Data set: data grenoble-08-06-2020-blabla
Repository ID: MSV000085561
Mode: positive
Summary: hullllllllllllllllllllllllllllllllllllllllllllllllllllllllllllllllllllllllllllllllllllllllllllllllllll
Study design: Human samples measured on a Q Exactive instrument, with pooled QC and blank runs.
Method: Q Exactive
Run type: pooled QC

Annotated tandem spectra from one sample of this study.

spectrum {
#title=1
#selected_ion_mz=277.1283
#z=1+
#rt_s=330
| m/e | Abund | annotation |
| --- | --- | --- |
| 69.034 | 100 | C4H5O+ |
| 87.045 | 90 | C4H7O2+ |
| 105.055 | 22 | C4H9O3+ |
| 173.081 | 16 | C8H13O4+ |
| 155.070 | 14 | C8H11O3+ |
| 191.091 | 9 | C8H15O5+ loss of C4H6O2 |
}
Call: The ion is C12H21O7+.

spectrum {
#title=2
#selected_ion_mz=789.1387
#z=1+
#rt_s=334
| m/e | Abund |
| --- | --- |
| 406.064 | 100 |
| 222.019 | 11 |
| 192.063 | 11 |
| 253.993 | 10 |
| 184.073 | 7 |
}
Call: The ion is C32H30F4N6NaO8S2+. Likely class: Benzimidazoles.

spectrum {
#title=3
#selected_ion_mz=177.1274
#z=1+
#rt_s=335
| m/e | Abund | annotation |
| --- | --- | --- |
| 149.096 | 100 | C10H13O+ loss of C2H4 |
| 107.049 | 41 | C7H7O+ loss of C5H10 |
| 102.055 | 23 |  |
| 135.080 | 18 | C9H11O+ loss of C3H6 |
| 177.127 | 18 | C12H17O+ (precursor) |
| 101.042 | 11 |  |
| 56.050 | 10 |  |
| 146.961 | 9 |  |
| 88.022 | 7 |  |
| 121.065 | 6 | C8H9O+ loss of C4H8 |
| 55.935 | 6 |  |
| 91.055 | 5 | C7H7+ loss of C5H10O |
| 129.037 | 5 |  |
| 125.002 | 5 |  |
| 128.950 | 5 |  |
| 131.085 | 4 | C10H11+ loss of C2H6O |
| 97.008 | 4 |  |
| 109.065 | 4 | C7H9O+ loss of C5H8 |
}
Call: The ion is C12H17O+.

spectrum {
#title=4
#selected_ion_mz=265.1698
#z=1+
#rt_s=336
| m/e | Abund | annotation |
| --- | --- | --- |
| 265.170 | 100 | C18H21N2+ (precursor) |
| 58.066 | 22 | C3H8N+ |
| 208.112 | 17 | C15H14N+ loss of C3H7N |
| 263.154 | 6 |  |
| 70.066 | 6 | C4H8N+ |
| 118.065 | 3 | C8H8N+ |
| 222.127 | 3 |  |
| 91.055 | 2 | C7H7+ |
| 146.096 | 2 | C10H12N+ |
| 250.146 | 2 |  |
| 120.081 | 2 | C8H10N+ |
| 161.107 | 2 | C10H13N2+ |
| 158.096 | 2 | C11H12N+ |
| 117.070 | 1 | C9H9+ |
| 234.127 | 1 |  |
| 102.055 | 1 |  |
| 172.113 | 1 | C12H14N+ loss of C6H7N |
| 132.081 | 1 | C9H10N+ |
}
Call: C18H21N2+; most likely C18H20N2 as [M+H]+. No structure assigned. Likely class: Benzazepines.
Ranked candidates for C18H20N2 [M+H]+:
  [CH2-][NH+]1CCN2c3ccccc3Cc3ccccc3C2C1 (in silico) 0.18
  not listed 0.82

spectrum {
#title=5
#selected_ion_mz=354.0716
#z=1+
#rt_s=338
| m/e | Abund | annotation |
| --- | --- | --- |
| 354.071 | 100 | C15H14F2N3O3S+ (precursor) |
| 126.055 | 46 | C6H8NO2+ |
| 138.055 | 31 | C7H8NO2+ |
| 110.060 | 30 | C6H8NO+ |
| 170.027 | 27 | C7H8NO2S+ |
| 185.052 | 12 |  |
| 156.065 | 6 |  |
| 108.045 | 5 | C6H6NO+ |
| 53.039 | 5 | C4H5+ |
| 321.092 | 3 |  |
| 80.050 | 3 |  |
| 253.078 | 3 |  |
| 210.037 | 2 |  |
}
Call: Level 3: C15H13F2N3O3S | [M+H]+ | 4'-O-Demethyl pantoprazole sulfide or isomer | COc1c(CSc2nc3ccc(OC(F)F)cc3[nH]2)[nH]ccc1=O

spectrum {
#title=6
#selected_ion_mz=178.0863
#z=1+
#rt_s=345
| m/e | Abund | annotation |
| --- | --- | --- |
| 132.081 | 100 | C9H10N+ loss of CH2O2 |
| 178.086 | 16 | C10H12NO2+ (precursor) |
| 119.049 | 6 | C8H7O+ loss of C2H5NO |
| 88.022 | 4 |  |
}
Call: C10H12NO2+; most likely C10H11NO2 as [M+H]+. No structure assigned.
Ranked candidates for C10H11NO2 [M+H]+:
  1,2,3,4-Tetrahydroisoquinoline-3-carboxylic acid, O=C(O)C1Cc2ccccc2CN1 0.12
  O=C(O)C1NCCc2ccccc21 0.03
  not listed 0.85

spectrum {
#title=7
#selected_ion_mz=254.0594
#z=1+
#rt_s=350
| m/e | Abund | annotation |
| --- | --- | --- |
| 156.011 | 100 | C6H6NO2S+ loss of C4H6N2O |
| 254.059 | 100 | C10H12N3O3S+ (precursor) |
| 108.045 | 66 | C6H6NO+ |
| 93.058 | 21 | C6H7N+• |
| 99.056 | 20 | C4H7N2O+ |
| 92.050 | 16 | C6H6N+ |
| 147.079 | 14 | C8H9N3+• |
| 68.050 | 14 | C4H6N+ |
| 188.082 | 14 | C10H10N3O+ loss of H2O2S |
| 160.087 | 12 | C9H10N3+ loss of CH2O3S |
| 110.061 | 10 | C6H8NO+ |
| 65.039 | 5 | C5H5+ |
| 146.071 | 5 | C8H8N3+ |
}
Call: C10H12N3O3S+; most likely C10H11N3O3S as [M+H]+. No structure assigned.

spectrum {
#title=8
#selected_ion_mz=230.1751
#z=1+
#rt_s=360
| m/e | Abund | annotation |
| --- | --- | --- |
| 212.164 | 100 | C12H22NO2+ loss of H2O |
| 166.159 | 13 | C11H20N+ loss of CH2O2 + H2O |
| 149.132 | 12 | C11H17+ loss of CH7NO3 |
| 83.086 | 11 | C6H11+ |
| 69.071 | 10 | C5H9+ |
| 167.143 | 6 | C11H19O+ loss of CH5NO2 |
| 81.071 | 6 | C6H9+ |
| 93.070 | 6 | C7H9+ |
| 184.169 | 5 |  |
| 55.055 | 4 | C4H7+ |
}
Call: C12H24NO3+; most likely C12H23NO3 as [M+H]+. No structure assigned.
Ranked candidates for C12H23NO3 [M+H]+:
  12-amino-12-oxododecanoic acid, NC(=O)CCCCCCCCCCC(=O)O (in silico) 0.21
  not listed 0.79

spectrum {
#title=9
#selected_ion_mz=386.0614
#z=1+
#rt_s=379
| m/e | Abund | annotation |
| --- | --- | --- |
| 386.061 | 100 | C15H14F2N3O5S+ (precursor) |
| 126.055 | 43 | C6H8NO2+ |
| 138.055 | 32 | C7H8NO2+ |
| 185.052 | 25 |  |
| 110.060 | 20 | C6H8NO+ |
| 156.065 | 17 |  |
| 154.050 | 11 |  |
| 307.076 | 8 |  |
| 322.100 | 6 | C15H14F2N3O3+ loss of O2S |
| 108.044 | 5 | C6H6NO+ |
| 53.039 | 4 | C4H5+ |
| 121.052 | 4 |  |
| 123.117 | 4 |  |
| 139.062 | 3 |  |
| 202.016 | 3 |  |
| 290.072 | 3 |  |
| 192.080 | 3 |  |
| 80.050 | 3 |  |
| 85.029 | 2 | C4H5O2+ |
| 231.004 | 2 |  |
| 97.065 | 2 | C6H9O+ |
}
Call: C15H14F2N3O5S+; most likely C15H13F2N3O5S as [M+H]+. No structure assigned.
Ranked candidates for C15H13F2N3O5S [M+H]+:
  COc1c(CS(=O)(=O)c2nc3ccc(OC(F)F)cc3[nH]2)[nH]ccc1=O (in silico) 0.18
  not listed 0.82

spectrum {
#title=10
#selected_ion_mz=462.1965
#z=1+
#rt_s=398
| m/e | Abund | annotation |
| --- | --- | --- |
| 209.117 | 100 | C12H17O3+ |
| 269.138 | 41 |  |
| 251.128 | 34 | C14H19O4+ |
| 153.055 | 5 | C8H9O3+ |
}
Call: C20H32NO11+; most likely C20H28O11 as [M+NH4]+. No structure assigned.

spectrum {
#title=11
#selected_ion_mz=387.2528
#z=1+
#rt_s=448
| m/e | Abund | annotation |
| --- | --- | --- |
| 387.252 | 100 | C24H35O4+ (precursor) |
| 369.243 | 29 | C24H33O3+ loss of H2O |
| 351.231 | 11 |  |
| 346.009 | 8 |  |
| 268.181 | 7 |  |
| 93.070 | 6 | C7H9+ |
| 125.096 | 6 | C8H13O+ |
| 55.055 | 6 | C4H7+ |
| 199.147 | 6 |  |
| 105.070 | 6 | C8H9+ |
| 101.060 | 5 | C5H9O2+ |
| 261.186 | 5 | C17H25O2+ |
| 227.142 | 5 |  |
| 333.222 | 5 | C24H29O+ loss of 3 H2O |
| 245.153 | 5 |  |
| 143.086 | 5 | C11H11+ |
| 159.117 | 5 | C12H15+ |
| 119.086 | 5 | C9H11+ |
| 171.117 | 4 | C13H15+ |
| 131.086 | 4 | C10H11+ |
| 83.050 | 4 | C5H7O+ |
| 225.164 | 4 | C17H21+ |
| 112.100 | 4 |  |
| 95.086 | 4 | C7H11+ |
| 145.101 | 4 | C11H13+ |
| 223.836 | 4 |  |
| 185.133 | 4 | C14H17+ |
| 209.131 | 4 |  |
}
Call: The ion is C24H35O4+.
Ranked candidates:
  12alpha-hydroxy-3-oxochola-4,6-dien-24-oate, CC(CCC(=O)O)C1CCC2C3C=CC4=CC(=O)CCC4(C)C3CC(O)C12C as [M+H]+ 0.14
  7alpha,12alpha-dihydroxy-3-oxochol-4-en-24-oate, CC(CCC(=O)O)C1CCC2C3C(O)CC4=CC(=O)CCC4(C)C3CC(O)C12C as [M+H-H2O]+ 0.04
  not listed 0.82

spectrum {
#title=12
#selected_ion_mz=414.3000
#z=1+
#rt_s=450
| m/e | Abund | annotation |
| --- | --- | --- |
| 414.300 | 100 | C26H40NO3+ (precursor) |
| 76.040 | 17 | C2H6NO2+ |
| 81.070 | 10 | C6H9+ |
| 201.164 | 9 | C15H21+ |
| 133.101 | 8 | C10H13+ |
| 339.268 | 8 |  |
| 107.086 | 8 | C8H11+ |
| 95.086 | 8 | C7H11+ |
| 147.117 | 7 | C11H15+ |
| 215.179 | 7 | C16H23+ |
| 93.070 | 7 | C7H9+ |
| 119.086 | 7 | C9H11+ |
| 121.101 | 7 | C9H13+ |
| 105.070 | 6 | C8H9+ |
| 321.257 | 6 |  |
| 109.101 | 6 | C8H13+ |
| 158.081 | 6 | C7H12NO3+ |
| 145.101 | 6 | C11H13+ |
| 135.117 | 6 | C10H15+ |
| 161.132 | 5 | C12H17+ |
| 159.117 | 5 | C12H15+ |
| 175.148 | 5 | C13H19+ |
| 67.055 | 4 | C5H7+ |
| 149.132 | 4 | C11H17+ |
| 79.055 | 4 | C6H7+ |
| 91.055 | 3 | C7H7+ |
| 173.132 | 3 | C13H17+ |
| 189.164 | 3 | C14H21+ |
}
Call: The ion is C26H40NO3+. Possibly formed in the source.

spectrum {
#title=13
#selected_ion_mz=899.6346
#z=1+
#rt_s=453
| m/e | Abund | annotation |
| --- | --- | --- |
| 450.321 | 100 |  |
| 414.300 | 47 | C26H40NO3+ |
| 899.637 | 45 | C52H87N2O10+ (precursor) |
| 432.310 | 39 |  |
| 339.267 | 21 |  |
| 76.040 | 20 | C2H6NO2+ |
| 321.257 | 17 |  |
| 70.066 | 15 | C4H8N+ |
| 81.070 | 14 | C6H9+ |
| 201.163 | 14 |  |
| 158.082 | 13 | C7H12NO3+ |
| 215.179 | 13 | C16H23+ |
| 161.132 | 12 | C12H17+ |
| 149.132 | 12 | C11H17+ |
| 85.065 | 11 | C5H9O+ |
| 133.101 | 10 | C10H13+ |
| 119.086 | 10 | C9H11+ |
| 883.863 | 10 |  |
| 95.086 | 9 | C7H11+ |
| 107.086 | 9 | C8H11+ |
| 135.117 | 8 | C10H15+ |
| 147.117 | 8 | C11H15+ |
| 890.645 | 8 |  |
| 84.082 | 8 | C5H10N+ |
| 213.165 | 8 | C16H21+ |
| 495.191 | 7 |  |
| 93.070 | 7 | C7H9+ |
| 121.101 | 7 | C9H13+ |
}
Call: The ion is C52H87N2O10+.

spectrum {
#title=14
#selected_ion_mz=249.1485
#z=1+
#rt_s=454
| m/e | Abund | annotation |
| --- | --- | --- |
| 93.070 | 100 | C7H9+ |
| 121.101 | 56 | C9H13+ |
| 121.065 | 37 | C8H9O+ |
| 107.086 | 28 | C8H11+ |
| 81.070 | 24 | C6H9+ |
| 119.086 | 23 | C9H11+ |
| 163.148 | 17 | C12H19+ loss of C3H2O3 |
| 105.070 | 17 | C8H9+ |
| 91.055 | 16 | C7H7+ |
| 175.148 | 15 | C13H19+ loss of C2H2O3 |
| 203.143 | 13 | C14H19O+ loss of CH2O2 |
| 109.065 | 12 | C7H9O+ |
| 95.086 | 12 | C7H11+ |
| 231.138 | 12 | C15H19O2+ loss of H2O |
| 135.080 | 11 | C9H11O+ |
| 79.055 | 11 | C6H7+ |
| 111.081 | 11 | C7H11O+ |
| 133.101 | 11 | C10H13+ |
| 123.081 | 10 | C8H11O+ |
| 175.075 | 10 | C11H11O2+ loss of C4H10O |
| 67.055 | 9 | C5H7+ |
| 161.133 | 9 | C12H17+ loss of C3H4O3 |
| 109.101 | 9 | C8H13+ |
| 75.045 | 9 | C3H7O2+ |
| 147.117 | 9 | C11H15+ |
| 149.096 | 9 | C10H13O+ |
| 135.117 | 8 | C10H15+ |
| 95.050 | 8 | C6H7O+ |
}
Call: C15H21O3+; most likely C15H20O3 as [M+H]+. No structure assigned.

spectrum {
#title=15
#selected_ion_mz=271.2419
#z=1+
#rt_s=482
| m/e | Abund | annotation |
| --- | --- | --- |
| 271.242 | 100 | C20H31+ (precursor) |
| 95.086 | 19 | C7H11+ |
| 81.070 | 17 | C6H9+ |
| 109.102 | 16 | C8H13+ |
| 107.086 | 15 | C8H11+ |
| 121.101 | 14 | C9H13+ |
| 161.132 | 14 | C12H17+ |
| 215.179 | 13 | C16H23+ loss of C4H8 |
| 147.117 | 10 | C11H15+ |
| 149.132 | 9 | C11H17+ |
| 175.148 | 9 | C13H19+ loss of C7H12 |
| 119.086 | 9 | C9H11+ |
| 201.164 | 8 | C15H21+ loss of C5H10 |
| 93.070 | 8 | C7H9+ |
| 105.070 | 8 | C8H9+ |
| 159.117 | 8 | C12H15+ |
| 123.117 | 7 | C9H15+ |
| 163.148 | 7 |  |
| 69.071 | 7 | C5H9+ |
| 67.055 | 7 | C5H7+ |
| 133.101 | 6 | C10H13+ |
| 135.117 | 6 | C10H15+ |
| 145.101 | 5 | C11H13+ |
| 173.133 | 5 | C13H17+ loss of C7H14 |
| 83.086 | 5 | C6H11+ |
| 187.148 | 4 | C14H19+ loss of C6H12 |
| 189.164 | 4 | C14H21+ loss of C6H10 |
| 57.071 | 4 | C4H9+ |
}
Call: The ion is C20H31+.

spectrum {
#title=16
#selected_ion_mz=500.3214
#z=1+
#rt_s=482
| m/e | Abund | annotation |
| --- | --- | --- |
| 271.242 | 100 | C20H31+ |
| 81.071 | 39 | C6H9+ |
| 105.070 | 31 | C8H9+ |
| 109.101 | 31 | C8H13+ |
| 95.086 | 30 | C7H11+ |
| 107.086 | 28 | C8H11+ |
| 121.101 | 26 | C9H13+ |
| 119.086 | 25 | C9H11+ |
| 93.070 | 19 | C7H9+ |
| 149.132 | 19 | C11H17+ |
| 215.179 | 18 | C16H23+ |
| 161.132 | 18 | C12H17+ |
| 289.253 | 16 | C20H33O+ |
| 133.101 | 14 | C10H13+ |
| 135.117 | 14 | C10H15+ |
| 147.117 | 13 | C11H15+ |
| 67.055 | 12 | C5H7+ |
| 173.132 | 12 | C13H17+ |
| 114.066 | 11 |  |
| 163.148 | 11 | C12H19+ |
| 79.055 | 11 | C6H7+ |
| 55.055 | 11 | C4H7+ |
| 175.148 | 10 | C13H19+ |
| 159.117 | 9 | C12H15+ |
| 201.164 | 9 | C15H21+ |
| 91.054 | 8 | C7H7+ |
| 123.117 | 7 | C9H15+ |
| 145.101 | 6 | C11H13+ |
}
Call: C26H46NO8+; most likely C26H42O8 as [M+NH4]+. No structure assigned.

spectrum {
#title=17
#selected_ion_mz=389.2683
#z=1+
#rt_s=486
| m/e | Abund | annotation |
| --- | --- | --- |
| 389.269 | 100 | C24H37O4+ (precursor) |
| 97.065 | 31 | C6H9O+ |
| 353.250 | 14 |  |
| 177.127 | 9 | C12H17O+ |
| 335.238 | 9 | C24H31O+ loss of 3 H2O |
| 371.258 | 8 |  |
| 159.117 | 8 | C12H15+ |
| 147.117 | 7 | C11H15+ |
| 119.086 | 7 | C9H11+ |
| 225.043 | 7 |  |
| 121.101 | 6 | C9H13+ |
| 95.086 | 6 | C7H11+ |
| 105.070 | 5 | C8H9+ |
| 109.065 | 5 | C7H9O+ |
| 107.086 | 4 | C8H11+ |
| 133.101 | 4 | C10H13+ |
| 149.097 | 4 | C10H13O+ |
| 121.065 | 4 | C8H9O+ |
| 171.117 | 4 | C13H15+ |
| 175.112 | 4 | C12H15O+ |
| 55.055 | 4 | C4H7+ |
| 68.916 | 4 |  |
| 81.071 | 4 | C6H9+ |
| 145.101 | 3 | C11H13+ |
| 83.050 | 3 | C5H7O+ |
| 89.072 | 3 |  |
| 125.060 | 3 | C7H9O2+ |
| 167.070 | 3 | C9H11O3+ |
}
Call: The ion is C24H37O4+. Likely class: Steroids and steroid derivatives.

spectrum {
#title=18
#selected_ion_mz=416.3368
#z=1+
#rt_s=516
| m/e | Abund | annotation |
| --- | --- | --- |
| 85.029 | 100 | C4H5O2+ |
| 76.040 | 32 | C2H6NO2+ |
| 341.284 | 16 |  |
| 81.070 | 14 | C6H9+ |
| 107.086 | 13 | C8H11+ |
| 95.086 | 10 | C7H11+ |
| 323.272 | 9 |  |
| 85.065 | 9 | C5H9O+ |
| 60.082 | 9 | C3H10N+ |
| 121.102 | 9 | C9H13+ |
| 93.070 | 8 | C7H9+ |
| 135.116 | 8 |  |
| 109.101 | 8 | C8H13+ |
| 119.085 | 7 | C9H11+ |
| 159.116 | 7 |  |
| 67.055 | 7 | C5H7+ |
| 147.116 | 6 |  |
| 133.100 | 6 |  |
| 69.070 | 6 | C5H9+ |
| 213.162 | 5 |  |
| 83.086 | 5 | C6H11+ |
| 105.070 | 5 | C8H9+ |
| 91.054 | 5 | C7H7+ |
| 149.132 | 5 |  |
| 161.132 | 5 |  |
| 241.193 | 4 |  |
}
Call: CAR 16:0;O, C23H45NO5, [M+H]+; acylcarnitine by its class-specific fragments. Only the carbons, unsaturation and extra oxygens of the chain are known.

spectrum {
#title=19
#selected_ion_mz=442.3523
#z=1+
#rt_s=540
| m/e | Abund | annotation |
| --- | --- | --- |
| 85.029 | 100 | C4H5O2+ |
| 442.352 | 92 | C25H48NO5+ (precursor) |
| 60.082 | 13 | C3H10N+ |
| 144.101 | 4 | C7H14NO2+ |
}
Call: [M+H]+ of CAR 18:1;O, C25H47NO5 (rule-based lipid annotation).

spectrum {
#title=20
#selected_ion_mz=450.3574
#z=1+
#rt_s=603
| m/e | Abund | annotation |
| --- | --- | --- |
| 450.357 | 100 | C27H48NO4+ (precursor) |
| 85.029 | 68 | C4H5O2+ |
| 67.055 | 15 | C5H7+ |
| 60.082 | 15 | C3H10N+ |
| 81.070 | 14 | C6H9+ |
| 95.086 | 13 | C7H11+ |
| 69.070 | 5 | C5H9+ |
| 109.101 | 5 | C8H13+ |
| 144.102 | 4 | C7H14NO2+ |
| 55.055 | 4 | C4H7+ |
| 57.034 | 3 | C3H5O+ |
| 79.055 | 3 | C6H7+ |
}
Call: The ion is C27H48NO4+.
